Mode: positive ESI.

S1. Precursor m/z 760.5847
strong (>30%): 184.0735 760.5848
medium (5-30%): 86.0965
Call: Ion C42H83NO8P+, likely [M+H]+ of C42H82NO8P; structure open. Class: Glycerophospholipids. Estimated probability 0.94.
Peak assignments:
  760.5848 C42H83NO8P+ precursor
  184.0735 C5H15NO4P+
  86.0965 C5H12N+

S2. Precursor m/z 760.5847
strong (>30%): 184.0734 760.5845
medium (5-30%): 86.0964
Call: Ion C42H83NO8P+, likely [M+H]+ of C42H82NO8P; structure open. Class: Glycerophospholipids. Estimated probability 0.94.
Peak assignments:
  760.5845 C42H83NO8P+ precursor
  184.0734 C5H15NO4P+
  86.0964 C5H12N+

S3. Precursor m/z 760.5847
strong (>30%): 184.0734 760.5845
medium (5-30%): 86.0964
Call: Ion C42H83NO8P+, likely [M+H]+ of C42H82NO8P; structure open. Class: Glycerophospholipids. Estimated probability 0.94.
Peak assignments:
  760.5845 C42H83NO8P+ precursor
  184.0734 C5H15NO4P+
  86.0964 C5H12N+

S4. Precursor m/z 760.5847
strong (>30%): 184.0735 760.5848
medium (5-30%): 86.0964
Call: Ion C42H83NO8P+, likely [M+H]+ of C42H82NO8P; structure open. Class: Glycerophospholipids. Estimated probability 0.94.
Peak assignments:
  760.5848 C42H83NO8P+ precursor
  184.0735 C5H15NO4P+
  86.0964 C5H12N+

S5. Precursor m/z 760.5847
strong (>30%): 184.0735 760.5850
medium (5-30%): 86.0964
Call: Ion C42H83NO8P+, likely [M+H]+ of C42H82NO8P; structure open. Class: Glycerophospholipids. Estimated probability 0.94.
Peak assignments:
  760.5850 C42H83NO8P+ precursor
  184.0735 C5H15NO4P+
  86.0964 C5H12N+

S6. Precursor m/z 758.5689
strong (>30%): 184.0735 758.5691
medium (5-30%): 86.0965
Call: [M+H]+ of PC 34:2, C42H80NO8P. Estimated probability 0.99.
Peak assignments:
  758.5691 C42H81NO8P+ precursor
  184.0735 C5H15NO4P+
  86.0965 C5H12N+

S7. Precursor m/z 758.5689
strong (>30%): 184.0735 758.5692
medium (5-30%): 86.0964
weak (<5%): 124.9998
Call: [M+H]+ of PC 34:2, C42H80NO8P. Estimated probability 0.99.
Peak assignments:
  758.5692 C42H81NO8P+ precursor
  184.0735 C5H15NO4P+
  124.9998 C2H6O4P+
  86.0964 C5H12N+

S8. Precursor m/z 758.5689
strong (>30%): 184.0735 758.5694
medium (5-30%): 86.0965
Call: [M+H]+ of PC 34:2, C42H80NO8P. Estimated probability 0.99.
Peak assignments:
  758.5694 C42H81NO8P+ precursor
  184.0735 C5H15NO4P+
  86.0965 C5H12N+

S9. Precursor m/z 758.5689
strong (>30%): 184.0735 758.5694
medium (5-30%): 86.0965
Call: [M+H]+ of PC 34:2, C42H80NO8P. Estimated probability 0.99.
Peak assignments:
  758.5694 C42H81NO8P+ precursor
  184.0735 C5H15NO4P+
  86.0965 C5H12N+

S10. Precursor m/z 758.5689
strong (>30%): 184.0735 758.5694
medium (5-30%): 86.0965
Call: [M+H]+ of PC 34:2, C42H80NO8P. Estimated probability 0.99.
Peak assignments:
  758.5694 C42H81NO8P+ precursor
  184.0735 C5H15NO4P+
  86.0965 C5H12N+

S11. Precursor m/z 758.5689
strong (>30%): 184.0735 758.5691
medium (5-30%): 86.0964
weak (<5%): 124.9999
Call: [M+H]+ of PC 34:2, C42H80NO8P. Estimated probability 0.99.
Peak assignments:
  758.5691 C42H81NO8P+ precursor
  184.0735 C5H15NO4P+
  124.9999 C2H6O4P+
  86.0964 C5H12N+

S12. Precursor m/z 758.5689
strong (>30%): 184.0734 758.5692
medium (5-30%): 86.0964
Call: [M+H]+ of PC 34:2, C42H80NO8P. Estimated probability 0.99.
Peak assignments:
  758.5692 C42H81NO8P+ precursor
  184.0734 C5H15NO4P+
  86.0964 C5H12N+

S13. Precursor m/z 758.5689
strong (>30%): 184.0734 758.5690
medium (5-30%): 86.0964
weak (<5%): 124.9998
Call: [M+H]+ of PC 34:2, C42H80NO8P. Estimated probability 0.99.
Peak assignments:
  758.5690 C42H81NO8P+ precursor
  184.0734 C5H15NO4P+
  124.9998 C2H6O4P+
  86.0964 C5H12N+

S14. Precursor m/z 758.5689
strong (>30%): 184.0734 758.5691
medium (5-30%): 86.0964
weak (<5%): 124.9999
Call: [M+H]+ of PC 34:2, C42H80NO8P. Estimated probability 0.99.
Peak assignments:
  758.5691 C42H81NO8P+ precursor
  184.0734 C5H15NO4P+
  124.9999 C2H6O4P+
  86.0964 C5H12N+

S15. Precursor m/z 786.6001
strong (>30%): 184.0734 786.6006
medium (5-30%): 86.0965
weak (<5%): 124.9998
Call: The ion is C44H85NO8P+. Class: Glycerophospholipids. Estimated probability 1.00.
Peak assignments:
  786.6006 C44H85NO8P+ precursor
  184.0734 C5H15NO4P+
  124.9998 C2H6O4P+
  86.0965 C5H12N+

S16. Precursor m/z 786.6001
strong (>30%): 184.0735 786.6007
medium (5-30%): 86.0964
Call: The ion is C44H85NO8P+. Class: Glycerophospholipids. Estimated probability 1.00.
Peak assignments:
  786.6007 C44H85NO8P+ precursor
  184.0735 C5H15NO4P+
  86.0964 C5H12N+

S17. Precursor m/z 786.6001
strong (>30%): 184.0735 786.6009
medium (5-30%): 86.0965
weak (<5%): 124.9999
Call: The ion is C44H85NO8P+. Class: Glycerophospholipids. Estimated probability 1.00.
Peak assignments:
  786.6009 C44H85NO8P+ precursor
  184.0735 C5H15NO4P+
  124.9999 C2H6O4P+
  86.0965 C5H12N+

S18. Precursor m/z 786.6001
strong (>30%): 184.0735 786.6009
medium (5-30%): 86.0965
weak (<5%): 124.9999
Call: The ion is C44H85NO8P+. Class: Glycerophospholipids. Estimated probability 1.00.
Peak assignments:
  786.6009 C44H85NO8P+ precursor
  184.0735 C5H15NO4P+
  124.9999 C2H6O4P+
  86.0965 C5H12N+

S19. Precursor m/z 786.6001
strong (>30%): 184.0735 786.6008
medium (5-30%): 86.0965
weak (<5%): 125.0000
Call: The ion is C44H85NO8P+. Class: Glycerophospholipids. Estimated probability 1.00.
Peak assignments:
  786.6008 C44H85NO8P+ precursor
  184.0735 C5H15NO4P+
  125.0000 C2H6O4P+
  86.0965 C5H12N+

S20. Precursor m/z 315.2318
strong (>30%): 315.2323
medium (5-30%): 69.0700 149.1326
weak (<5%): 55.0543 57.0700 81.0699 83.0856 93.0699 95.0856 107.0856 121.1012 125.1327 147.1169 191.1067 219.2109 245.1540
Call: The ion is C21H31O2+. Estimated probability 1.00.
Peak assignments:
  315.2323 C21H31O2+ precursor
  245.1540 C16H21O2+ (loss of C5H10)
  219.2109 C16H27+ (loss of C5H4O2)
  191.1067 C12H15O2+
  149.1326 C11H17+
  147.1169 C11H15+
  125.1327 C9H17+
  121.1012 C9H13+
  107.0856 C8H11+
  95.0856 C7H11+
  93.0699 C7H9+
  83.0856 C6H11+
  81.0699 C6H9+
  69.0700 C5H9+
  57.0700 C4H9+
  55.0543 C4H7+

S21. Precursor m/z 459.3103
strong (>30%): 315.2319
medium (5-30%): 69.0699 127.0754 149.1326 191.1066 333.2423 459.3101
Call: The ion is C28H43O5+. Class: Prenol lipids. Estimated probability 0.99.
Peak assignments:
  459.3101 C28H43O5+ precursor
  333.2423 C21H33O3+
  315.2319 C21H31O2+
  191.1066 C12H15O2+
  149.1326 C11H17+
  127.0754 C7H11O2+
  69.0699 C5H9+

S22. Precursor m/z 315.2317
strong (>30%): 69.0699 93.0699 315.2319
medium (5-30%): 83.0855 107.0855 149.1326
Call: The ion is C21H31O2+. Estimated probability 0.99.
Peak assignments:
  315.2319 C21H31O2+ precursor
  149.1326 C11H17+
  107.0855 C8H11+
  93.0699 C7H9+
  83.0855 C6H11+
  69.0699 C5H9+
